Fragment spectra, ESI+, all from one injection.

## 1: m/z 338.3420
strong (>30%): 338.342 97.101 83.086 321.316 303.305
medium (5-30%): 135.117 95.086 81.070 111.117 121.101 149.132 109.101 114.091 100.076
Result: Ion C22H44NO+, likely [M+H]+ of C22H43NO; structure open. RT = 8.3 min.
Annotated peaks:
338.342: C22H44NO+ (precursor)
321.316: C22H41O+
303.305: C22H39+
149.132: C11H17+
135.117: C10H15+
121.101: C9H13+
114.091: C6H12NO+
111.117: C8H15+
109.101: C8H13+
100.076: C5H10NO+
97.101: C7H13+
95.086: C7H11+
83.086: C6H11+
81.070: C6H9+

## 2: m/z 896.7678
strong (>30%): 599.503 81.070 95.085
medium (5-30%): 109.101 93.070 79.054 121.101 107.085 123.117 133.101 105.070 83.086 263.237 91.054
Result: [M+NH4]+ of TG 54:6, C57H98O6 (rule-based lipid annotation). Only the total of carbons and double bonds is known. RT = 9.6 min.
Annotated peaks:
599.503: C39H67O4+
263.237: C18H31O+
133.101: C10H13+
123.117: C9H15+
121.101: C9H13+
109.101: C8H13+
107.085: C8H11+
105.070: C8H9+
95.085: C7H11+
93.070: C7H9+
91.054: C7H7+
83.086: C6H11+
81.070: C6H9+
79.054: C6H7+

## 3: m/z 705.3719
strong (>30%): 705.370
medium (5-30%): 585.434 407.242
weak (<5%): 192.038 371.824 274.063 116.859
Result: No confident match or formula. RT = 7.6 min

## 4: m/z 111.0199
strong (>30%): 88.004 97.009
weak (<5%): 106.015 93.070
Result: No annotation. RT = 9.3 min

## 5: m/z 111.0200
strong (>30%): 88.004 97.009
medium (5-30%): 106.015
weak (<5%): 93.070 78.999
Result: No annotation. RT = 9.2 min

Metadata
Source given for the study: Homo sapiens
Mass spectrometer: Q Exactive
Study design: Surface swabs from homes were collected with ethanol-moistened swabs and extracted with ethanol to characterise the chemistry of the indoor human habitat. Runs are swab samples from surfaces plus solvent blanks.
Setting: house
Material: surface swab
Extract: ethanol
Data set: Homechem LCMS data
